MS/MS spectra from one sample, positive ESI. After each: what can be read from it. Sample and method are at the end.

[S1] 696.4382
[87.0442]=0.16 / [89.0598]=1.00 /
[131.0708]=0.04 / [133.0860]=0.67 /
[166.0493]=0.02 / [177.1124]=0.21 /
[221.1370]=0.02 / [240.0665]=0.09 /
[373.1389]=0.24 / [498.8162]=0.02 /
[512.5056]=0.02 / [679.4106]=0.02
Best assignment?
Composition C30H66NO16+; not identified further. Likely class: Organooxygen compounds. RT 2.6 min.
Assigned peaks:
- m/z 87.0442 C4H7O2+
- m/z 89.0598 C4H9O2+
- m/z 133.0860 C6H13O3+
- m/z 177.1124 C8H17O4+
- m/z 240.0665 C14H10NO3+
- m/z 373.1389 C16H23NO9+•

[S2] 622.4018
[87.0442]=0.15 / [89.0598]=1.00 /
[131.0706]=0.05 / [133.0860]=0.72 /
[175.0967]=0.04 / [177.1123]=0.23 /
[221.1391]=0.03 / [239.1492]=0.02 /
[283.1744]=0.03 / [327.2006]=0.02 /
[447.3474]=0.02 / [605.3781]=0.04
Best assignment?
Level 3: related to the [M+NH4]+ ion of dodecaethylene glycol, OCCOCCOCCOCCOCCOCCOCCOCCOCCOCCOCCOCCO, with +C3H6O (+58.0419 Da). So [M+NH4]+ of C27H56O14. The link is tentative. RT 2.7 min.
Assigned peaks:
- m/z 87.0442 C4H7O2+
- m/z 89.0598 C4H9O2+
- m/z 131.0706 C6H11O3+
- m/z 133.0860 C6H13O3+
- m/z 175.0967 C8H15O4+
- m/z 177.1123 C8H17O4+
- m/z 221.1391 C10H21O5+
- m/z 605.3781 C27H57O14+ (NH3 lost)

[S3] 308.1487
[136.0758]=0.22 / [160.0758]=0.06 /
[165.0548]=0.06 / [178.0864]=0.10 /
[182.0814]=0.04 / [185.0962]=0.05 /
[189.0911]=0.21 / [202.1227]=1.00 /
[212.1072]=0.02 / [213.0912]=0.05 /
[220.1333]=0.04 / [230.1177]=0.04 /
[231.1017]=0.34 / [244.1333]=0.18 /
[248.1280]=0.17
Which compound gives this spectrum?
Likely formula C16H21NO5 ([M+H]+, ion C16H22NO5+). Likely class: Carboxylic acids and derivatives. RT 2.7 min.
Assigned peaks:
- m/z 136.0758 C8H10NO+
- m/z 160.0758 C10H10NO+
- m/z 165.0548 C9H9O3+
- m/z 178.0864 C10H12NO2+
- m/z 185.0962 C13H13O+
- m/z 189.0911 C12H13O2+
- m/z 202.1227 C13H16NO+
- m/z 213.0912 C14H13O2+ (C2H9NO3 lost)
- m/z 220.1333 C13H18NO2+ (C3H4O3 lost)
- m/z 231.1017 C14H15O3+ (C2H7NO2 lost)
- m/z 244.1333 C15H18NO2+ (CH2O2 + H2O lost)
- m/z 248.1280 C14H18NO3+ (C2H4O2 lost)
Candidates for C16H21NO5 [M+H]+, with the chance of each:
- CC(=O)NC(Cc1ccc(OCC=C(C)CO)cc1)C(=O)O (in silico), p=0.13
- something else, p=0.87

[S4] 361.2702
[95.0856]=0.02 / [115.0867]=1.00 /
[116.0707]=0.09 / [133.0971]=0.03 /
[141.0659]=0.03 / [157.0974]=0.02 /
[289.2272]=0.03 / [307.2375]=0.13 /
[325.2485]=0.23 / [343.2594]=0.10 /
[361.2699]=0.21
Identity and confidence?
Likely formula C18H36N2O5 ([M+H]+, ion C18H37N2O5+). RT 2.7 min.
Assigned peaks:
- m/z 115.0867 C5H11N2O+
- m/z 116.0707 C5H10NO2+
- m/z 307.2375 C18H31N2O2+ (3 H2O lost)
- m/z 325.2485 C18H33N2O3+ (2 H2O lost)
- m/z 343.2594 C18H35N2O4+ (H2O lost)
- m/z 361.2699 C18H37N2O5+ precursor

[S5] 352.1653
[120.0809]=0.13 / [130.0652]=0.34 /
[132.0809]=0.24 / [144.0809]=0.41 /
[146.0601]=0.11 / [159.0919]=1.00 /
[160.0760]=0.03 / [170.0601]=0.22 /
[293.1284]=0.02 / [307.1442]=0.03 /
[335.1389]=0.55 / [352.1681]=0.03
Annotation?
[M+H]+, C20H21N3O3, NC(Cc1c[nH]c2ccccc12)C(=O)NC(Cc1ccccc1)C(=O)O, Trp-Phe [level 2] Stereochemistry is not determined. (Carboxylic acids and derivatives). RT 2.7 min.
Assigned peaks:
- m/z 120.0809 C8H10N+ phenylalanine immonium
- m/z 130.0652 C9H8N+ indolylmethyl (quinolinium)
- m/z 132.0809 C9H10N+
- m/z 144.0809 C10H10N+
- m/z 146.0601 C9H8NO+
- m/z 159.0919 C10H11N2+ tryptophan immonium
- m/z 160.0760 C10H10NO+
- m/z 170.0601 C11H8NO+
- m/z 293.1284 C18H17N2O2+ (C2H5NO lost)
- m/z 307.1442 C19H19N2O2+ (CH3NO lost)
- m/z 335.1389 C20H19N2O3+ (NH3 lost)
- m/z 352.1681 C20H22N3O3+ precursor

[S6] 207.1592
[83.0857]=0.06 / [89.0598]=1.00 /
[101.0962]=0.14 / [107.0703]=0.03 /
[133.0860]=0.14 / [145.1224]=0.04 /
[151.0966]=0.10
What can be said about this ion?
Composition C10H23O4+; not identified further. Likely class: Organooxygen compounds. RT 2.7 min.
Assigned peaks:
- m/z 83.0857 C6H11+
- m/z 89.0598 C4H9O2+
- m/z 101.0962 C6H13O+
- m/z 133.0860 C6H13O3+ (C4H10O lost)
- m/z 145.1224 C8H17O2+ (C2H6O2 lost)
- m/z 151.0966 C6H15O4+ (C4H8 lost)

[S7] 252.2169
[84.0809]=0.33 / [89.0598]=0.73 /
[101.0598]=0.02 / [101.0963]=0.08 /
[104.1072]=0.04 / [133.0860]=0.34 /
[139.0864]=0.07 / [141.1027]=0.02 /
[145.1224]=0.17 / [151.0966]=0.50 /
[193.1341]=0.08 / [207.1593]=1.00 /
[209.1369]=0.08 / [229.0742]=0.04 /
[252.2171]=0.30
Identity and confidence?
Composition C12H30NO4+; not identified further. Likely class: Organooxygen compounds. RT 2.7 min.
Assigned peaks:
- m/z 89.0598 C4H9O2+
- m/z 101.0963 C6H13O+
- m/z 133.0860 C6H13O3+
- m/z 151.0966 C6H15O4+
- m/z 207.1593 C10H23O4+ (C2H7N lost)
- m/z 252.2171 C12H30NO4+ precursor

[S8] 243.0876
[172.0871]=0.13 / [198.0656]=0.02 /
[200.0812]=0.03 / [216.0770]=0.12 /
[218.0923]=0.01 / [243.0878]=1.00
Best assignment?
C12H10N4O2, seen as [M+H]+; assigned to lumichrome, Cc1cc2nc3[nH]c(=O)[nH]c(=O)c3nc2cc1C. Likely class: Pteridines and derivatives. RT 2.8 min.
Assigned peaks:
- m/z 172.0871 C10H10N3+ (C2HNO2 lost)
- m/z 198.0656 C11H8N3O+ (CH3NO lost)
- m/z 200.0812 C11H10N3O+ (HNCO lost)
- m/z 216.0770 C11H10N3O2+ (HCN lost)
- m/z 243.0878 C12H11N4O2+ precursor
Candidates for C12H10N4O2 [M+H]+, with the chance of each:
- lumichrome, Cc1cc2nc3[nH]c(=O)[nH]c(=O)c3nc2cc1C, p=0.95
- something else, p=0.05

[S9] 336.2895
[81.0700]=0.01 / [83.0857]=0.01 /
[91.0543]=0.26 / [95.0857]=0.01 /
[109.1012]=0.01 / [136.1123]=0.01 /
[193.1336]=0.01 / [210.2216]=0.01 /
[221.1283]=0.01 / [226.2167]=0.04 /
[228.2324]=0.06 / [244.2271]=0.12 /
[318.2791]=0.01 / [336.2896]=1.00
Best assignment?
Likely formula C21H38NO2 ([M]+, ion C21H38NO2+). Likely class: Benzene and substituted derivatives. RT 2.8 min.
Assigned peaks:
- m/z 91.0543 C7H7+
- m/z 95.0857 C7H11+
- m/z 210.2216 C14H28N+
- m/z 226.2167 C14H28NO+
- m/z 228.2324 C14H30NO+
- m/z 244.2271 C14H30NO2+ (C7H8 lost)
- m/z 336.2896 C21H38NO2+ precursor
Candidates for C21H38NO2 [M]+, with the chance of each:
- C[N+](C)(CCCCCCCCCCC(O)CO)Cc1ccccc1 (in silico), p=0.18
- something else, p=0.82

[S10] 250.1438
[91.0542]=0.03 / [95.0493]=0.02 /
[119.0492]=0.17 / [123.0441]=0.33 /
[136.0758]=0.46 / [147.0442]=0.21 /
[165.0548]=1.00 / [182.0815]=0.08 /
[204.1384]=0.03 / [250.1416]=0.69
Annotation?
[M+H]+ of C14H19NO3; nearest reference O=C(O)C(Cc1ccc(O)cc1)NC1CCCC1, or a close isomer. RT 2.8 min.
Assigned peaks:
- m/z 91.0542 C7H7+
- m/z 119.0492 C8H7O+
- m/z 123.0441 C7H7O2+
- m/z 136.0758 C8H10NO+
- m/z 147.0442 C9H7O2+
- m/z 165.0548 C9H9O3+ (C5H11N lost)
- m/z 182.0815 C9H12NO3+ (C5H8 lost)
- m/z 204.1384 C13H18NO+ (CH2O2 lost)
- m/z 250.1416 C14H20NO3+ precursor

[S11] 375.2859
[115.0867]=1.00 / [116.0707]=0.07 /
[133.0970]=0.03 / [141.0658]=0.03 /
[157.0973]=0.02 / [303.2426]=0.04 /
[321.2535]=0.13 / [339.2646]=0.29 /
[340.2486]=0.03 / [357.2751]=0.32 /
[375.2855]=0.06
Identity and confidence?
Likely formula C19H38N2O5 ([M+H]+, ion C19H39N2O5+). Likely class: Carboxylic acids and derivatives. RT 2.9 min.
Assigned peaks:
- m/z 115.0867 C5H11N2O+
- m/z 116.0707 C5H10NO2+
- m/z 321.2535 C19H33N2O2+ (3 H2O lost)
- m/z 339.2646 C19H35N2O3+ (2 H2O lost)
- m/z 357.2751 C19H37N2O4+ (H2O lost)
- m/z 375.2855 C19H39N2O5+ precursor

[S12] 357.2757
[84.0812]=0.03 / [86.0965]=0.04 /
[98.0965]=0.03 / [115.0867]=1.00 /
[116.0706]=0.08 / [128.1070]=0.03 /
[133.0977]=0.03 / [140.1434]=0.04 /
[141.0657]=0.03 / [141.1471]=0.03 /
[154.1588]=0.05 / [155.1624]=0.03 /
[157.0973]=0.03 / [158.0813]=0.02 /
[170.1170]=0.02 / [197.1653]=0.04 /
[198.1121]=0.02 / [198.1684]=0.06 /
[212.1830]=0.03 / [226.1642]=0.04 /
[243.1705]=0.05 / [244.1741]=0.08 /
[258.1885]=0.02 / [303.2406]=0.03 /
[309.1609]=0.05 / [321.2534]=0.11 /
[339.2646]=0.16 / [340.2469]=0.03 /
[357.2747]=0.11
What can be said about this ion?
Composition C19H37N2O4+; not identified further. Likely class: Carboxylic acids and derivatives. Co-elutes with S11, which gives this ion as a fragment: possibly formed in the source. RT 2.9 min.
Assigned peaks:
- m/z 86.0965 C5H12N+
- m/z 115.0867 C5H11N2O+
- m/z 116.0706 C5H10NO2+
- m/z 140.1434 C9H18N+
- m/z 154.1588 C10H20N+
- m/z 197.1653 C11H21N2O+
- m/z 243.1705 C12H23N2O3+
- m/z 321.2534 C19H33N2O2+ (2 H2O lost)
- m/z 339.2646 C19H35N2O3+ (H2O lost)
- m/z 357.2747 C19H37N2O4+ precursor

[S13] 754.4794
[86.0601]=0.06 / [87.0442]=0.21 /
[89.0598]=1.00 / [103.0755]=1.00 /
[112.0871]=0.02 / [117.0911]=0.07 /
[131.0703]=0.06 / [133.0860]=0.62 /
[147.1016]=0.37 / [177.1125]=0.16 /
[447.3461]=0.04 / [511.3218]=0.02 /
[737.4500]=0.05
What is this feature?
Likely formula C33H68O17 ([M+NH4]+, ion C33H72NO17+). Likely class: Organooxygen compounds. RT 2.9 min.
Assigned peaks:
- m/z 87.0442 C4H7O2+
- m/z 89.0598 C4H9O2+
- m/z 103.0755 C5H11O2+
- m/z 117.0911 C6H13O2+
- m/z 131.0703 C6H11O3+
- m/z 133.0860 C6H13O3+
- m/z 147.1016 C7H15O3+
- m/z 177.1125 C8H17O4+
- m/z 737.4500 C33H69O17+ (NH3 lost)
Candidates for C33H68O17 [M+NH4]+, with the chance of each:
- COCCOCCOCCOCCOCCOCCOCCOCCOCCOCCOCCOCCOCCOCCOCCOCCO, p=0.48
- something else, p=0.52

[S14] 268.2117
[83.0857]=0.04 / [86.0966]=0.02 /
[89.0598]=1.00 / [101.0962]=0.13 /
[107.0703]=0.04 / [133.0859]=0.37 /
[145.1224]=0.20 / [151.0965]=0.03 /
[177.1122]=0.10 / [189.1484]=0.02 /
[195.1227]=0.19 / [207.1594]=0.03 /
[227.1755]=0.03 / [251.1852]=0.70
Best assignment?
C12H26O5, seen as [M+NH4]+; assigned to Tetraethyleneglycol monobutyl ether, CCCCOCCOCCOCCOCCO. Likely class: Organooxygen compounds. RT 2.9 min.
Assigned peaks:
- m/z 89.0598 C4H9O2+
- m/z 101.0962 C6H13O+
- m/z 107.0703 C4H11O3+
- m/z 133.0859 C6H13O3+
- m/z 145.1224 C8H17O2+
- m/z 195.1227 C8H19O5+ (C4H11N lost)
- m/z 251.1852 C12H27O5+ (NH3 lost)
Candidates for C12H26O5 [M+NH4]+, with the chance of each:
- Tetraethyleneglycol monobutyl ether, CCCCOCCOCCOCCOCCO, p=0.92
- something else, p=0.08

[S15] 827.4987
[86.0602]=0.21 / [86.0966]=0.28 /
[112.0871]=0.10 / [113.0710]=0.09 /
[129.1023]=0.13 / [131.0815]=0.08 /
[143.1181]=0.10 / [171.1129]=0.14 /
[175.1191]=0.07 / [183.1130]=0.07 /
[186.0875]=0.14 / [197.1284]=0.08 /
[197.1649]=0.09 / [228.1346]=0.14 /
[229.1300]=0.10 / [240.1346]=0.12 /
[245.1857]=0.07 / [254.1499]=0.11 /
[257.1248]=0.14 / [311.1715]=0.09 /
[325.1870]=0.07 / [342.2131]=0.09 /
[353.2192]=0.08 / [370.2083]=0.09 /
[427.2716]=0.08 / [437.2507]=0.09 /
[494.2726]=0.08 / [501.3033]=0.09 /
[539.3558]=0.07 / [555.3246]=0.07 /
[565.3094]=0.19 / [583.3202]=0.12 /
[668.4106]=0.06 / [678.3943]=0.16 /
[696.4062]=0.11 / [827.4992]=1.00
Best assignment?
Likely formula C37H66N10O11 ([M+H]+, ion C37H67N10O11+). RT 3.0 min.
Assigned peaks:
- m/z 86.0602 C4H8NO+
- m/z 86.0966 C5H12N+
- m/z 112.0871 C5H10N3+
- m/z 113.0710 C5H9N2O+
- m/z 129.1023 C6H13N2O+
- m/z 131.0815 C5H11N2O2+
- m/z 143.1181 C7H15N2O+
- m/z 171.1129 C8H15N2O2+
- m/z 175.1191 C6H15N4O2+
- m/z 183.1130 C9H15N2O2+
- m/z 186.0875 C7H12N3O3+
- m/z 197.1284 C10H17N2O2+
- m/z 197.1649 C11H21N2O+
- m/z 228.1346 C10H18N3O3+
- m/z 229.1300 C9H17N4O3+
- m/z 240.1346 C11H18N3O3+
- m/z 245.1857 C12H25N2O3+
- m/z 254.1499 C12H20N3O3+
- m/z 827.4992 C37H67N10O11+ precursor

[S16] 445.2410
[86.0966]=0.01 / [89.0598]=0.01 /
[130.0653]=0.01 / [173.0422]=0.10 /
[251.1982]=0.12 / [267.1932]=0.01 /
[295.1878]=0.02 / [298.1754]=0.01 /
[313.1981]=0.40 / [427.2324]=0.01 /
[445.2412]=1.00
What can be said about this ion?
Likely formula C20H38O9 ([M+Na]+, ion C20H38NaO9+). RT 3.0 min.
Assigned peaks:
- m/z 173.0422 C5H10NaO5+
- m/z 251.1982 C14H28NaO2+
- m/z 295.1878 C15H28NaO4+
- m/z 313.1981 C15H30NaO5+
- m/z 445.2412 C20H38NaO9+ precursor

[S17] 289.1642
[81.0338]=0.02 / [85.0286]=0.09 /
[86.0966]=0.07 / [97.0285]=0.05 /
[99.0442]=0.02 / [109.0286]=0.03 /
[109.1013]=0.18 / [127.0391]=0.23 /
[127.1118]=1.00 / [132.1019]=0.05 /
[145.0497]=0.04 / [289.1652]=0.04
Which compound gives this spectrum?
Tentative composition C14H25O6+. RT 3.0 min.
Assigned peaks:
- m/z 85.0286 C4H5O2+
- m/z 97.0285 C5H5O2+
- m/z 109.1013 C8H13+
- m/z 127.0391 C6H7O3+
- m/z 127.1118 C8H15O+
- m/z 145.0497 C6H9O4+
- m/z 289.1652 C14H25O6+ precursor

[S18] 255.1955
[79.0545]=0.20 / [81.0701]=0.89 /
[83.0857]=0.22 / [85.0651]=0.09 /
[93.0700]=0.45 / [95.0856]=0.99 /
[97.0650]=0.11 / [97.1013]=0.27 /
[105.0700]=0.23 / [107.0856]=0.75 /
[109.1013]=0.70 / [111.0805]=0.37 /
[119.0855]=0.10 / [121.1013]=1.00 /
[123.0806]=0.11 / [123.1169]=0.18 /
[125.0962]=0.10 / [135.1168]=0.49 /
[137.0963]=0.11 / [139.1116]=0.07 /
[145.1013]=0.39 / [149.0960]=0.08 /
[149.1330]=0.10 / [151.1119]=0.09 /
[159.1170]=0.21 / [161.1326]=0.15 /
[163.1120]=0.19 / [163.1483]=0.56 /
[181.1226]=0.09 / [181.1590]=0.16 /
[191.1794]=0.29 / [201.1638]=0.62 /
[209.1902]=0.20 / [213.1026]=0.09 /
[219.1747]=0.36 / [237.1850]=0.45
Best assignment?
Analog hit: Brassylic acid | O=C(O)CCCCCCCCCCCC(=O)O | [M+H-H2O]+ | delta +28.0313 | +C2H4. That gives C15H27O3+. Probably C2H4 more (chain two carbons longer, or two methyls); the site is not known. Treat the relationship as a lead only. RT 3.0 min.
Assigned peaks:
- m/z 79.0545 C6H7+
- m/z 81.0701 C6H9+
- m/z 83.0857 C6H11+
- m/z 85.0651 C5H9O+
- m/z 93.0700 C7H9+
- m/z 95.0856 C7H11+
- m/z 97.0650 C6H9O+
- m/z 97.1013 C7H13+
- m/z 105.0700 C8H9+
- m/z 107.0856 C8H11+
- m/z 109.1013 C8H13+
- m/z 111.0805 C7H11O+
- m/z 119.0855 C9H11+
- m/z 121.1013 C9H13+
- m/z 123.1169 C9H15+
- m/z 125.0962 C8H13O+
- m/z 135.1168 C10H15+
- m/z 139.1116 C9H15O+
- m/z 149.1330 C11H17+
- m/z 159.1170 C12H15+ (C3H12O3 lost)
- m/z 163.1483 C12H19+ (C3H8O3 lost)
- m/z 181.1590 C12H21O+ (C3H6O2 lost)
- m/z 191.1794 C14H23+ (CH2O2 + H2O lost)
- m/z 201.1638 C15H21+ (3 H2O lost)
- m/z 209.1902 C14H25O+ (CH2O2 lost)
- m/z 219.1747 C15H23O+ (2 H2O lost)
- m/z 237.1850 C15H25O2+ (H2O lost)

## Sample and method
Organism or sample type: Amycolatopsis
Instrument: Q-Exactive
Study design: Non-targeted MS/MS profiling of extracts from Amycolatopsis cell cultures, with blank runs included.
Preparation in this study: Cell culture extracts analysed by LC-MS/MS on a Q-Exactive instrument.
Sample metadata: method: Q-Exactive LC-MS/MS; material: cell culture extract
Data set: Amycolatopsis Extracts
Repository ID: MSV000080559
